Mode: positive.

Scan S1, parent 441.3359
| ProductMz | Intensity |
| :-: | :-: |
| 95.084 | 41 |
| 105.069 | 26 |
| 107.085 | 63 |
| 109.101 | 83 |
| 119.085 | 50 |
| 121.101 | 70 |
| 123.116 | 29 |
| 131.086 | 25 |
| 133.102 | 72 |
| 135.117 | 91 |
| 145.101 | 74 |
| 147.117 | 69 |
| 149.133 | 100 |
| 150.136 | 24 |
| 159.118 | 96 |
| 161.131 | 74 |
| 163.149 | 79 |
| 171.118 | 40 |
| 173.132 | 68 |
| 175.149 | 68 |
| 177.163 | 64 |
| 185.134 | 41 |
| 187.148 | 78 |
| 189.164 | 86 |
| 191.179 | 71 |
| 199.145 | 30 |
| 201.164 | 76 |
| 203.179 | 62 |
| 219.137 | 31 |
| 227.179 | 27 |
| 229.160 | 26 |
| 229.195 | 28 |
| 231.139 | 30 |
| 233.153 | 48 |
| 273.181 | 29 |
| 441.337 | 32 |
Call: The ion is C29H45O3+. (p = 1.00). Retention time: 3.5 min.
Peaks:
- 107.085 = C8H11+
- 109.101 = C8H13+
- 119.085 = C9H11+
- 121.101 = C9H13+
- 131.086 = C10H11+
- 133.102 = C10H13+
- 135.117 = C10H15+
- 145.101 = C11H13+
- 147.117 = C11H15+
- 149.133 = C11H17+
- 163.149 = C12H19+
- 173.132 = C13H17+
- 177.163 = C13H21+
- 187.148 = C14H19+
- 189.164 = C14H21+
- 191.179 = C14H23+
- 201.164 = C15H21+
- 203.179 = C15H23+
- 219.137 = C14H19O2+
- 227.179 = C17H23+
- 229.160 = C16H21O+
- 229.195 = C17H25+
- 233.153 = C15H21O2+
- 441.337 = precursor

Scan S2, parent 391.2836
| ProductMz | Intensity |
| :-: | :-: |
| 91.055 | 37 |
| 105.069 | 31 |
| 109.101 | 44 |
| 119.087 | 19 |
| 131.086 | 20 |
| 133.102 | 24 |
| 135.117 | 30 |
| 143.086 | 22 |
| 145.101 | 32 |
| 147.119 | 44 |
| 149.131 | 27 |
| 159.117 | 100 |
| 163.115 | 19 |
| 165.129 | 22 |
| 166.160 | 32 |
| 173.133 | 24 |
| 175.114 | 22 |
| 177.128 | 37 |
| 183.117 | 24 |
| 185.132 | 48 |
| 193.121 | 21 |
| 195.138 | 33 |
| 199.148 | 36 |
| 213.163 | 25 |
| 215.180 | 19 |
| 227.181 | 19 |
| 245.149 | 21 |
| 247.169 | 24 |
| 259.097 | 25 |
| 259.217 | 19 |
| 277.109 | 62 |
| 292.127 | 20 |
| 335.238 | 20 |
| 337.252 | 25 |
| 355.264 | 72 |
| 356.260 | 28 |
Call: The ion is C24H39O4+. Class: Steroids and steroid derivatives. (p = 1.00). Retention time: 2.5 min.
Peaks:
- 91.055 = C7H7+
- 105.069 = C8H9+
- 109.101 = C8H13+
- 131.086 = C10H11+
- 133.102 = C10H13+
- 135.117 = C10H15+
- 143.086 = C11H11+
- 145.101 = C11H13+
- 159.117 = C12H15+
- 177.128 = C12H17O+
- 183.117 = C14H15+
- 185.132 = C14H17+
- 195.138 = C12H19O2+ (loss of C12H20O2)
- 199.148 = C15H19+ (loss of C9H20O4)
- 213.163 = C16H21+ (loss of C8H18O4)
- 215.180 = C16H23+ (loss of C8H16O4)
- 247.169 = C16H23O2+ (loss of C8H16O2)
- 337.252 = C24H33O+ (loss of 3 H2O)
- 355.264 = C24H35O2+ (loss of 2 H2O)

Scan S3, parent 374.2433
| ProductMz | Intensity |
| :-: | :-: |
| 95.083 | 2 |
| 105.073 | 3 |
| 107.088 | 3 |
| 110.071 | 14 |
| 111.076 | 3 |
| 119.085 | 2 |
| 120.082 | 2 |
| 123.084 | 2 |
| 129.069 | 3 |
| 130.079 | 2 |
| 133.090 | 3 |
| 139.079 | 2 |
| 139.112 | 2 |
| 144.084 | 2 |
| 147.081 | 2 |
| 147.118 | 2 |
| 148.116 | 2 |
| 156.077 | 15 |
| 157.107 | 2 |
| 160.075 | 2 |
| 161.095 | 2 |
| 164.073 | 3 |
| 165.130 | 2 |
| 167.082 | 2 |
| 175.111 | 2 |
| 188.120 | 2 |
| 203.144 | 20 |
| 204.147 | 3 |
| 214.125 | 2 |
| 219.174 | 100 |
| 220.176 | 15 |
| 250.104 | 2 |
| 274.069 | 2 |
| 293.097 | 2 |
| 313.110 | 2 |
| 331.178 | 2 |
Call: Ion C21H32N3O3+, likely [M+H]+ of C21H31N3O3; structure open. (p = 0.92). Retention time: 2.2 min.
Possible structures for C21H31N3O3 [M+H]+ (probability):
- CC(C)(C)c1cc(CNC(Cc2cnc[nH]2)C(=O)O)cc(C(C)(C)C)c1O (in silico): 20%
- something else: 80%
Peaks:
- 110.071 = C5H8N3+
- 156.077 = C6H10N3O2+
- 219.174 = C15H23O+ (loss of C6H9N3O2)

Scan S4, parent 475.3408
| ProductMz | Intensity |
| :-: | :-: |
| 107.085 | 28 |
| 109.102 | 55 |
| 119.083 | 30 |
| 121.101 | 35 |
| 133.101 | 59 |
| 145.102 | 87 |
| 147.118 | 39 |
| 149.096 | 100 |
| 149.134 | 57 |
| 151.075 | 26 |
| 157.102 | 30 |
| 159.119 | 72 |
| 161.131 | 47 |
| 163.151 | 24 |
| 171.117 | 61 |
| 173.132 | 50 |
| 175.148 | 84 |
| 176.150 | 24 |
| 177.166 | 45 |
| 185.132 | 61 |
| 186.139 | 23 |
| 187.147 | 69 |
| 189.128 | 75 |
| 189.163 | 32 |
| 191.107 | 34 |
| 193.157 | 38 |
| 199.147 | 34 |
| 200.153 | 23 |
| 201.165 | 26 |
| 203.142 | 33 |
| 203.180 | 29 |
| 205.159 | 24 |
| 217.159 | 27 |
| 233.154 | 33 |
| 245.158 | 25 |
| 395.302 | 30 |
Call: The ion is C29H47O5+. (p = 0.94). Retention time: 3.0 min.
Peaks:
- 107.085 = C8H11+
- 109.102 = C8H13+
- 121.101 = C9H13+
- 133.101 = C10H13+
- 149.096 = C10H13O+
- 151.075 = C9H11O2+
- 157.102 = C12H13+
- 171.117 = C13H15+
- 173.132 = C13H17+
- 175.148 = C13H19+
- 185.132 = C14H17+
- 186.139 = C14H18+•
- 187.147 = C14H19+
- 189.163 = C14H21+
- 191.107 = C12H15O2+
- 201.165 = C15H21+
- 203.142 = C14H19O+
- 205.159 = C14H21O+
- 217.159 = C15H21O+
- 233.154 = C15H21O2+

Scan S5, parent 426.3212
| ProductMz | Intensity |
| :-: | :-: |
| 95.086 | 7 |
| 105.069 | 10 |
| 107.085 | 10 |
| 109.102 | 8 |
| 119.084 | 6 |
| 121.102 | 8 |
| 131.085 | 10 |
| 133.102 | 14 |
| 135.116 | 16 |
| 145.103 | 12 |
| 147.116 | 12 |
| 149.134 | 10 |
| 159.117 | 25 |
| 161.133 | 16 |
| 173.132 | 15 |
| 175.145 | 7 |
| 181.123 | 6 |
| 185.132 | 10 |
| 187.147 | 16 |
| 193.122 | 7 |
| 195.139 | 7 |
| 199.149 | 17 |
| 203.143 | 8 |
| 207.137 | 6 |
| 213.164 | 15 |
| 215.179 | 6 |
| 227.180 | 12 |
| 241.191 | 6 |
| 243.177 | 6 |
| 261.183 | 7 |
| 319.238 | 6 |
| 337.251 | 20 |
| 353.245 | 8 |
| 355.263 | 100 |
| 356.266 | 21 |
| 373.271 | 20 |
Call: C24H40O5, [M+NH4]+: cholic acid or an isomer (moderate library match). CC(CCC(=O)O)C1CCC2C3C(O)CC4CC(O)CCC4(C)C3CC(O)C12C. Retention time: 2.5 min.
Peaks:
- 95.086 = C7H11+
- 105.069 = C8H9+
- 107.085 = C8H11+
- 109.102 = C8H13+
- 131.085 = C10H11+
- 135.116 = C10H15+
- 147.116 = C11H15+
- 159.117 = C12H15+
- 161.133 = C12H17+
- 173.132 = C13H17+
- 185.132 = C14H17+
- 213.164 = C16H21+
- 215.179 = C16H23+
- 227.180 = C17H23+ (loss of C7H21NO5)
- 337.251 = C24H33O+ (loss of H11NO4)
- 355.263 = C24H35O2+ (loss of H9NO3)

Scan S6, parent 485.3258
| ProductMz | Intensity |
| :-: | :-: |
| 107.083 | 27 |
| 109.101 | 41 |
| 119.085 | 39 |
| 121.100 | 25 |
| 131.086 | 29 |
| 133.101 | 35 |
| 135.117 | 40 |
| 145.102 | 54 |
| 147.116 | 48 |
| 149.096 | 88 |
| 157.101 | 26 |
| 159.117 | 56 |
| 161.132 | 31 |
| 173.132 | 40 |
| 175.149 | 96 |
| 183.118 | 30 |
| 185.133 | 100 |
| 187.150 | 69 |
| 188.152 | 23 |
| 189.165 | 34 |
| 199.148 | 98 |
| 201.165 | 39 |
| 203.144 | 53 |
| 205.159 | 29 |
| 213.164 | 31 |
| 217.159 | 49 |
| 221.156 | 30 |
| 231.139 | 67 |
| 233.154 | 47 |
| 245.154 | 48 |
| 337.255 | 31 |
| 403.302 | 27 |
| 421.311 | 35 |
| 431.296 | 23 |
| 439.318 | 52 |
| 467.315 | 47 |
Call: Ion C30H45O5+, likely [M+H]+ of C30H44O5; structure open. (p = 0.92). Retention time: 3.2 min.
Peaks:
- 109.101 = C8H13+
- 119.085 = C9H11+
- 121.100 = C9H13+
- 131.086 = C10H11+
- 133.101 = C10H13+
- 135.117 = C10H15+
- 145.102 = C11H13+
- 147.116 = C11H15+
- 149.096 = C10H13O+
- 157.101 = C12H13+
- 159.117 = C12H15+
- 161.132 = C12H17+
- 173.132 = C13H17+
- 185.133 = C14H17+
- 199.148 = C15H19+
- 201.165 = C15H21+
- 203.144 = C14H19O+
- 205.159 = C14H21O+
- 213.164 = C16H21+
- 217.159 = C15H21O+
- 231.139 = C15H19O2+
- 233.154 = C15H21O2+
- 245.154 = C16H21O2+
- 421.311 = C29H41O2+ (loss of CH2O2 + H2O)
- 431.296 = C30H39O2+ (loss of 3 H2O)
- 467.315 = C30H43O4+ (loss of H2O)

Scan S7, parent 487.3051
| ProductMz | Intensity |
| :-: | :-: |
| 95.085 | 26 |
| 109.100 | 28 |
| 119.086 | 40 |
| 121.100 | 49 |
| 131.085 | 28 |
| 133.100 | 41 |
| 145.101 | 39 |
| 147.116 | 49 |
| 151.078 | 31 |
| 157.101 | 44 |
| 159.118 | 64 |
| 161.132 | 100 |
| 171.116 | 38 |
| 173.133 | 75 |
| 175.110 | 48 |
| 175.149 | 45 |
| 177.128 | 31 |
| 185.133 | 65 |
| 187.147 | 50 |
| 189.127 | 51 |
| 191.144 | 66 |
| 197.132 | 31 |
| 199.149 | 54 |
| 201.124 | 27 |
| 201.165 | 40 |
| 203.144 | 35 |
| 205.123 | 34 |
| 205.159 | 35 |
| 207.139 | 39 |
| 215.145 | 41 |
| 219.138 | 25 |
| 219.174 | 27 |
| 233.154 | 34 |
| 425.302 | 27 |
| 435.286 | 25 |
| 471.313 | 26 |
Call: The ion is C29H43O6+. (p = 0.94). Retention time: 2.6 min.
Peaks:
- 95.085 = C7H11+
- 109.100 = C8H13+
- 119.086 = C9H11+
- 121.100 = C9H13+
- 131.085 = C10H11+
- 145.101 = C11H13+
- 147.116 = C11H15+
- 157.101 = C12H13+
- 161.132 = C12H17+
- 171.116 = C13H15+
- 173.133 = C13H17+
- 175.149 = C13H19+
- 185.133 = C14H17+
- 187.147 = C14H19+
- 189.127 = C13H17O+
- 197.132 = C15H17+
- 205.159 = C14H21O+
- 207.139 = C13H19O2+
- 219.138 = C14H19O2+
- 219.174 = C15H23O+
- 233.154 = C15H21O2+

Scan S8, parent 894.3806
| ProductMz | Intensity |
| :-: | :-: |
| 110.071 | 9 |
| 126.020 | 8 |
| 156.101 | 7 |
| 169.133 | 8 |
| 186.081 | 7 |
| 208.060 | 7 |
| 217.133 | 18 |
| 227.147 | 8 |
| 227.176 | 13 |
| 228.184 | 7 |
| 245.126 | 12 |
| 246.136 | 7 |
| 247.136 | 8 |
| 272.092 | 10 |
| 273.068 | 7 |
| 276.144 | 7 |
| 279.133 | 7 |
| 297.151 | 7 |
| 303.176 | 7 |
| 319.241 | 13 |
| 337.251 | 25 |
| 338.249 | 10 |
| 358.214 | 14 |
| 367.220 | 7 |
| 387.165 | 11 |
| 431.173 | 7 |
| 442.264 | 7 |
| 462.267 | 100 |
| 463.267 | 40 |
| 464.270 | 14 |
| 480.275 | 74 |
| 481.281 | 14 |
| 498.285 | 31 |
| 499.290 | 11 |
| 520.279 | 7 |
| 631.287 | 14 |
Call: Unknown. Retention time: 2.1 min.

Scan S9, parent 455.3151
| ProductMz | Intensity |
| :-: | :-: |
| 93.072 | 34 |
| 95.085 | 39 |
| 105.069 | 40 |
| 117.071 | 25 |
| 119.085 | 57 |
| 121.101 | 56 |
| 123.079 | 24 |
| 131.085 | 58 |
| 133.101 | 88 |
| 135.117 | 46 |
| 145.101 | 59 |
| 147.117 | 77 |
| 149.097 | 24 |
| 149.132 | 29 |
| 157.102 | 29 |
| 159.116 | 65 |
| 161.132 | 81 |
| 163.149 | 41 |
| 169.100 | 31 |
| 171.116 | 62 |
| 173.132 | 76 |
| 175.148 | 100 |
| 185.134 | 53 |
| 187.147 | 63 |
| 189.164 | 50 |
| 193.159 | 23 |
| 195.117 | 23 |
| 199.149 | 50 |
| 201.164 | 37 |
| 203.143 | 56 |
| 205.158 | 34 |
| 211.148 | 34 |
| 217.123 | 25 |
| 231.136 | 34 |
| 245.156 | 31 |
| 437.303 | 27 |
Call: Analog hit: Dumortierigenin | CC1(C)CC(O)C23CC(OC2=O)C2(C)C(=CCC4C5(C)CCC(O)C(C)(C)C5CCC42C)C3C1 | [M+H]+ | delta -16.0313 | -CH4. Formula C29H42O4, [M+H]+. The scaffold is a hypothesis. Retention time: 2.9 min.
Peaks:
- 95.085 = C7H11+
- 105.069 = C8H9+
- 119.085 = C9H11+
- 121.101 = C9H13+
- 131.085 = C10H11+
- 133.101 = C10H13+
- 135.117 = C10H15+
- 145.101 = C11H13+
- 147.117 = C11H15+
- 149.132 = C11H17+
- 157.102 = C12H13+
- 159.116 = C12H15+
- 161.132 = C12H17+
- 169.100 = C13H13+
- 171.116 = C13H15+
- 173.132 = C13H17+
- 175.148 = C13H19+
- 187.147 = C14H19+
- 189.164 = C14H21+
- 195.117 = C15H15+
- 201.164 = C15H21+
- 211.148 = C16H19+

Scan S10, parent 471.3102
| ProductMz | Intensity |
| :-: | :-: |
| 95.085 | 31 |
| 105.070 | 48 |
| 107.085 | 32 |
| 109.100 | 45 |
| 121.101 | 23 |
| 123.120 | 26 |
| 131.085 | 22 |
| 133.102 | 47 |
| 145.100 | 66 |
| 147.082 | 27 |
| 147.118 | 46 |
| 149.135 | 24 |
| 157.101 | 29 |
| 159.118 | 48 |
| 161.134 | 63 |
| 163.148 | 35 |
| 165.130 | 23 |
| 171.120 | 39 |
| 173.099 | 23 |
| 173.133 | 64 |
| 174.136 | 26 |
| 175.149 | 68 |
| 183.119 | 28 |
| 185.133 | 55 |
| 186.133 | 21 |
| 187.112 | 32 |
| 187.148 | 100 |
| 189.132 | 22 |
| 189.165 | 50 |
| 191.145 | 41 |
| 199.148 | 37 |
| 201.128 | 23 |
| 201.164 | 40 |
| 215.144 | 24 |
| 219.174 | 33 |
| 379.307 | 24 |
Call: The ion is C29H43O5+. (p = 1.00). Retention time: 2.6 min.
Peaks:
- 95.085 = C7H11+
- 105.070 = C8H9+
- 107.085 = C8H11+
- 109.100 = C8H13+
- 121.101 = C9H13+
- 131.085 = C10H11+
- 133.102 = C10H13+
- 145.100 = C11H13+
- 157.101 = C12H13+
- 163.148 = C12H19+
- 175.149 = C13H19+
- 185.133 = C14H17+
- 187.112 = C13H15O+
- 187.148 = C14H19+
- 199.148 = C15H19+
- 201.128 = C14H17O+
- 201.164 = C15H21+
- 219.174 = C15H23O+

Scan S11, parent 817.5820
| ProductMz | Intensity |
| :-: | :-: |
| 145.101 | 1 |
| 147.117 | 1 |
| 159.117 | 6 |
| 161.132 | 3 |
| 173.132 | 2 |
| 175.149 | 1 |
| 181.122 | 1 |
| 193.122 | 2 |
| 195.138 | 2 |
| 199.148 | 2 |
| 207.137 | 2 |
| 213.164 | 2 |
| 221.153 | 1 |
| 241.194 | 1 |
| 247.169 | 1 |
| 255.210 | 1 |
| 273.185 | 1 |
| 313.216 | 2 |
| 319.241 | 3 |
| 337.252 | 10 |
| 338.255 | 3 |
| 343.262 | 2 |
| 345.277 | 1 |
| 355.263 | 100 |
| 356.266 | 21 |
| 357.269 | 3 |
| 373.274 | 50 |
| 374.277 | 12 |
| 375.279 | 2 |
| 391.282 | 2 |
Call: The ion is C48H81O10+. Class: Steroids and steroid derivatives. (p = 1.00). Retention time: 2.4 min.
Possible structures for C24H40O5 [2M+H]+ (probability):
- cholic acid, CC(CCC(=O)O)C1CCC2C3C(O)CC4CC(O)CCC4(C)C3CC(O)C12C: 30%
- something else: 70%
Peaks:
- 159.117 = C12H15+
- 337.252 = C24H33O+
- 355.263 = C24H35O2+
- 373.274 = C24H37O3+

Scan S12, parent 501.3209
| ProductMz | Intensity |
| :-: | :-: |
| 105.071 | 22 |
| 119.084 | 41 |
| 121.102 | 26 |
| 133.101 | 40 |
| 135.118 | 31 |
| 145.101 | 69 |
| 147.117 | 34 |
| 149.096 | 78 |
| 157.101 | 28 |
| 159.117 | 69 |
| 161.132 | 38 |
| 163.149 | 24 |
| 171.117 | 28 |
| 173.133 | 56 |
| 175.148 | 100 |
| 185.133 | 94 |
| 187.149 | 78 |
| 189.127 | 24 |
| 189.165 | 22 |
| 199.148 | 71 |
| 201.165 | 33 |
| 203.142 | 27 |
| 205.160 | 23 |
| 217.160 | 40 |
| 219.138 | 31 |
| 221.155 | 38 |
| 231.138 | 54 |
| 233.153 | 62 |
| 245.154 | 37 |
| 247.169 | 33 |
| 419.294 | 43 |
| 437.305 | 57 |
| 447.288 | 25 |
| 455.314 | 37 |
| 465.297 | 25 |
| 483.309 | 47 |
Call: The ion is C30H45O6+. (p = 1.00). Retention time: 2.9 min.
Peaks:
- 119.084 = C9H11+
- 121.102 = C9H13+
- 133.101 = C10H13+
- 135.118 = C10H15+
- 145.101 = C11H13+
- 147.117 = C11H15+
- 149.096 = C10H13O+
- 157.101 = C12H13+
- 159.117 = C12H15+
- 161.132 = C12H17+
- 163.149 = C12H19+
- 171.117 = C13H15+
- 173.133 = C13H17+
- 175.148 = C13H19+
- 185.133 = C14H17+
- 187.149 = C14H19+
- 189.127 = C13H17O+
- 189.165 = C14H21+
- 199.148 = C15H19+
- 203.142 = C14H19O+
- 205.160 = C14H21O+
- 219.138 = C14H19O2+
- 221.155 = C14H21O2+
- 231.138 = C15H19O2+
- 233.153 = C15H21O2+
- 245.154 = C16H21O2+
- 247.169 = C16H23O2+
- 419.294 = C29H39O2+ (loss of CH6O4)
- 437.305 = C29H41O3+ (loss of CH2O2 + H2O)
- 447.288 = C30H39O3+ (loss of 3 H2O)
- 455.314 = C29H43O4+ (loss of CH2O2)
- 483.309 = C30H43O5+ (loss of H2O)

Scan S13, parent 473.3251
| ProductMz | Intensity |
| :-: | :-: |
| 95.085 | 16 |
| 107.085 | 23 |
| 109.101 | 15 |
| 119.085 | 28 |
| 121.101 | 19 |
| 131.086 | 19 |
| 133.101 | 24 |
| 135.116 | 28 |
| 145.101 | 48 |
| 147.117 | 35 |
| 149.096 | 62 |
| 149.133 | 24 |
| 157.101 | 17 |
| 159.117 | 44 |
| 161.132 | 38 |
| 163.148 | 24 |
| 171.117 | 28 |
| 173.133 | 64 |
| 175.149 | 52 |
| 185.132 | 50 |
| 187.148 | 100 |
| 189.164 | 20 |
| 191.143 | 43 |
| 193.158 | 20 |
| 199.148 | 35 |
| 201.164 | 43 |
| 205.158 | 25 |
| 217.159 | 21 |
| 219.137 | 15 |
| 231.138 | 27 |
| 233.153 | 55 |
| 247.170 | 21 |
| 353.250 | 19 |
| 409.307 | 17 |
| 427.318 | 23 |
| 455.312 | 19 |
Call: Level 3: related to the [M+H]+ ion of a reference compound, C=C(C)C1CCC2(C(=O)O)CCC3(C)C(CCC4C5(C)CCC(=O)C(C)(C)C5C(O)CC43C)C12, with +O -CH2 (+1.9793 Da). Formula C29H44O5, [M+H]+. Treat the relationship as a lead only. Retention time: 2.7 min.
Peaks:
- 95.085 = C7H11+
- 107.085 = C8H11+
- 109.101 = C8H13+
- 119.085 = C9H11+
- 121.101 = C9H13+
- 131.086 = C10H11+
- 133.101 = C10H13+
- 135.116 = C10H15+
- 145.101 = C11H13+
- 147.117 = C11H15+
- 149.096 = C10H13O+
- 149.133 = C11H17+
- 157.101 = C12H13+
- 159.117 = C12H15+
- 161.132 = C12H17+
- 163.148 = C12H19+
- 171.117 = C13H15+
- 173.133 = C13H17+
- 175.149 = C13H19+
- 185.132 = C14H17+
- 187.148 = C14H19+
- 189.164 = C14H21+
- 191.143 = C13H19O+
- 193.158 = C13H21O+
- 199.148 = C15H19+
- 201.164 = C15H21+
- 205.158 = C14H21O+
- 217.159 = C15H21O+
- 219.137 = C14H19O2+
- 233.153 = C15H21O2+

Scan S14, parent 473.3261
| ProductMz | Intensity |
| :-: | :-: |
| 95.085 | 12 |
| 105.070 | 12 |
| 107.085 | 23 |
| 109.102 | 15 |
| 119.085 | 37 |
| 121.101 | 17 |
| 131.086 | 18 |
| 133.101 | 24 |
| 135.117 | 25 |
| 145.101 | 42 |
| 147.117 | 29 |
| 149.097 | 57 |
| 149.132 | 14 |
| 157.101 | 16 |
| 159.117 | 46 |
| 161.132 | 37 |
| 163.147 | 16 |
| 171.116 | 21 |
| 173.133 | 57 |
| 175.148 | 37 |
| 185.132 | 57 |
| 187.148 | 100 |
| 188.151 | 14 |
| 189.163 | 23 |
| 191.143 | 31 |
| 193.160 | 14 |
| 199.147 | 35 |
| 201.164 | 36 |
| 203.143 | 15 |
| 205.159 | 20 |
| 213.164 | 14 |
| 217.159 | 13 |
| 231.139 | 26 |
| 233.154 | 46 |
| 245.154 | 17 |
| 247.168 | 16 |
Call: The ion is C29H45O5+. (p = 1.00). Retention time: 2.7 min.
Peaks:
- 95.085 = C7H11+
- 105.070 = C8H9+
- 107.085 = C8H11+
- 109.102 = C8H13+
- 119.085 = C9H11+
- 121.101 = C9H13+
- 131.086 = C10H11+
- 133.101 = C10H13+
- 135.117 = C10H15+
- 145.101 = C11H13+
- 147.117 = C11H15+
- 149.097 = C10H13O+
- 149.132 = C11H17+
- 157.101 = C12H13+
- 159.117 = C12H15+
- 161.132 = C12H17+
- 163.147 = C12H19+
- 171.116 = C13H15+
- 173.133 = C13H17+
- 175.148 = C13H19+
- 185.132 = C14H17+
- 187.148 = C14H19+
- 189.163 = C14H21+
- 191.143 = C13H19O+
- 199.147 = C15H19+
- 201.164 = C15H21+
- 203.143 = C14H19O+
- 205.159 = C14H21O+
- 213.164 = C16H21+
- 217.159 = C15H21O+
- 231.139 = C15H19O2+
- 233.154 = C15H21O2+
- 245.154 = C16H21O2+
- 247.168 = C16H23O2+

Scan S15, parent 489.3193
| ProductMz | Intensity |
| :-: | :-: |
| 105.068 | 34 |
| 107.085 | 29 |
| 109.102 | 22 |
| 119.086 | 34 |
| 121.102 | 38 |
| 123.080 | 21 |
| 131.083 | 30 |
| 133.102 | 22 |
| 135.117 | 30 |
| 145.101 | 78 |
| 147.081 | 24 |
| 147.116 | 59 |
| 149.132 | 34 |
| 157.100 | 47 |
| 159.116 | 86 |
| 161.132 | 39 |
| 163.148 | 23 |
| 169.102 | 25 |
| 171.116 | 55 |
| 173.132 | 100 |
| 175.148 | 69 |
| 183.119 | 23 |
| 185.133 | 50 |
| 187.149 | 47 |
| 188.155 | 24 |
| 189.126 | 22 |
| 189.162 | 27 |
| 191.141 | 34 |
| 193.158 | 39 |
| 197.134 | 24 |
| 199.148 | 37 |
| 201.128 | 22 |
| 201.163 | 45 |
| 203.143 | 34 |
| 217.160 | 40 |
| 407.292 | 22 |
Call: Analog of Bridgesigenin A (CC1(CO)CC2C3=CCC4C5(C)CCC(O)C(C)(C)C5CCC4(C)C3(C)C3CC2(CC1O)C(=O)O3); mass difference +1.9793, +O -CH2. Formula C29H44O6, [M+H]+. Treat the relationship as a lead only. Retention time: 2.4 min.
Peaks:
- 107.085 = C8H11+
- 109.102 = C8H13+
- 119.086 = C9H11+
- 121.102 = C9H13+
- 123.080 = C8H11O+
- 133.102 = C10H13+
- 135.117 = C10H15+
- 145.101 = C11H13+
- 147.081 = C10H11O+
- 147.116 = C11H15+
- 149.132 = C11H17+
- 159.116 = C12H15+
- 161.132 = C12H17+
- 163.148 = C12H19+
- 169.102 = C13H13+
- 171.116 = C13H15+
- 173.132 = C13H17+
- 175.148 = C13H19+
- 185.133 = C14H17+
- 187.149 = C14H19+
- 189.126 = C13H17O+
- 193.158 = C13H21O+
- 199.148 = C15H19+
- 201.128 = C14H17O+
- 201.163 = C15H21+
- 203.143 = C14H19O+

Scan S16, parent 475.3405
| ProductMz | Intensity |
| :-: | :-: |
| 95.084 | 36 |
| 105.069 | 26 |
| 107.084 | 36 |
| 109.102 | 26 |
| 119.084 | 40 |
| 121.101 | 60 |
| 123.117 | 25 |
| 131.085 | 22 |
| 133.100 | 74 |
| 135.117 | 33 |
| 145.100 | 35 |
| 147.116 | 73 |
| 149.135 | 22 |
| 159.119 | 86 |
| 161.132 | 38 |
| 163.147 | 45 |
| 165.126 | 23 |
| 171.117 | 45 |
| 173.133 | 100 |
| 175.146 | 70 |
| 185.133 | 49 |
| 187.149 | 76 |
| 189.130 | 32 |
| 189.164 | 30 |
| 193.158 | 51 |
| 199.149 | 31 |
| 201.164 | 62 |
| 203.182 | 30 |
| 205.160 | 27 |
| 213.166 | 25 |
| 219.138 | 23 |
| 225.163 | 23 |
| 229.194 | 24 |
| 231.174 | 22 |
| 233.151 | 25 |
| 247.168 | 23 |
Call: Ion C29H47O5+, likely [M+H]+ of C29H46O5; structure open. (p = 0.90). Retention time: 2.7 min.
Peaks:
- 105.069 = C8H9+
- 109.102 = C8H13+
- 119.084 = C9H11+
- 121.101 = C9H13+
- 123.117 = C9H15+
- 131.085 = C10H11+
- 133.100 = C10H13+
- 135.117 = C10H15+
- 147.116 = C11H15+
- 161.132 = C12H17+
- 163.147 = C12H19+
- 171.117 = C13H15+
- 173.133 = C13H17+
- 185.133 = C14H17+
- 189.164 = C14H21+
- 193.158 = C13H21O+
- 199.149 = C15H19+
- 201.164 = C15H21+
- 219.138 = C14H19O2+
- 225.163 = C17H21+
- 229.194 = C17H25+
- 231.174 = C16H23O+
- 247.168 = C16H23O2+

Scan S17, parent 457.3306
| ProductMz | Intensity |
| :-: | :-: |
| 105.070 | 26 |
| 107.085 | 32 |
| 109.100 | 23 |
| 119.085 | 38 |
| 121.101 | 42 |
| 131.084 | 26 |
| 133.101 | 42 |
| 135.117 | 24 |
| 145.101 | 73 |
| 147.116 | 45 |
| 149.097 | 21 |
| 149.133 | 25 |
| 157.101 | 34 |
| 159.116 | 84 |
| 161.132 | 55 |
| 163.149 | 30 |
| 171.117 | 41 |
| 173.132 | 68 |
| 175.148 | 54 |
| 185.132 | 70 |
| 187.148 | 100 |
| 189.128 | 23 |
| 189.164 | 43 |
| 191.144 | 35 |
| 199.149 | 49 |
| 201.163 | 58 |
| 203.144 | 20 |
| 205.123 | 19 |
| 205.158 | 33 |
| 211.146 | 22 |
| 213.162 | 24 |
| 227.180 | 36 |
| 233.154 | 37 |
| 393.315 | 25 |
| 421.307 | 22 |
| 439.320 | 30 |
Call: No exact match. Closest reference: Bridgesigenin A, CC1(CO)CC2C3=CCC4C5(C)CCC(O)C(C)(C)C5CCC4(C)C3(C)C3CC2(CC1O)C(=O)O3 ([M+H]+ 487.3418), shifted by -30.0106 (-CH2O). Formula C29H44O4, [M+H]+. The formula is firmer than the structure. Retention time: 2.7 min.
Peaks:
- 105.070 = C8H9+
- 107.085 = C8H11+
- 119.085 = C9H11+
- 121.101 = C9H13+
- 133.101 = C10H13+
- 135.117 = C10H15+
- 145.101 = C11H13+
- 147.116 = C11H15+
- 157.101 = C12H13+
- 159.116 = C12H15+
- 161.132 = C12H17+
- 163.149 = C12H19+
- 171.117 = C13H15+
- 173.132 = C13H17+
- 175.148 = C13H19+
- 185.132 = C14H17+
- 187.148 = C14H19+
- 189.164 = C14H21+
- 199.149 = C15H19+
- 201.163 = C15H21+
- 203.144 = C14H19O+
- 205.158 = C14H21O+
- 227.180 = C17H23+
- 233.154 = C15H21O2+
- 393.315 = C28H41O+ (loss of CH2O2 + H2O)

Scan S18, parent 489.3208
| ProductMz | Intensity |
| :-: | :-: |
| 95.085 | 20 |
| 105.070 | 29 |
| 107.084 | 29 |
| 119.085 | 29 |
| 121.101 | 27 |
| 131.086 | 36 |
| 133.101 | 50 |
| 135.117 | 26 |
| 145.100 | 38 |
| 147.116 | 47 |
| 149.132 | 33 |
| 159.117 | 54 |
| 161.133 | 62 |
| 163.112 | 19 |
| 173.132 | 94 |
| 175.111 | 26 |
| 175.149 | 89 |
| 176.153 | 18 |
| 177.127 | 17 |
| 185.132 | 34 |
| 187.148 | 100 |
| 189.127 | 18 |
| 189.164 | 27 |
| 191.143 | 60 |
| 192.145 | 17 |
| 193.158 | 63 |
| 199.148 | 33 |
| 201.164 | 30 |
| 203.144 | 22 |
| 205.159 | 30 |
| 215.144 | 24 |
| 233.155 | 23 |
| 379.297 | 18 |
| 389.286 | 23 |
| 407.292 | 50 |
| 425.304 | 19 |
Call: The ion is C29H45O6+. (p = 0.99). Retention time: 2.6 min.
Peaks:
- 95.085 = C7H11+
- 105.070 = C8H9+
- 119.085 = C9H11+
- 121.101 = C9H13+
- 131.086 = C10H11+
- 133.101 = C10H13+
- 135.117 = C10H15+
- 145.100 = C11H13+
- 149.132 = C11H17+
- 159.117 = C12H15+
- 161.133 = C12H17+
- 163.112 = C11H15O+
- 173.132 = C13H17+
- 175.111 = C12H15O+
- 175.149 = C13H19+
- 177.127 = C12H17O+
- 185.132 = C14H17+
- 187.148 = C14H19+
- 189.127 = C13H17O+
- 189.164 = C14H21+
- 191.143 = C13H19O+
- 193.158 = C13H21O+
- 199.148 = C15H19+
- 201.164 = C15H21+
- 203.144 = C14H19O+
- 205.159 = C14H21O+
- 215.144 = C15H19O+
- 389.286 = C28H37O+ (loss of CH8O5)
- 407.292 = C28H39O2+ (loss of CH6O4)
- 425.304 = C28H41O3+ (loss of CH2O2 + H2O)

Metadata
Source: Mus musculus
MS platform: impact
Genotype: ApoE knockout
Material: feces
Study: ApoE-Knockout Mice Hypoxia Antibiotics
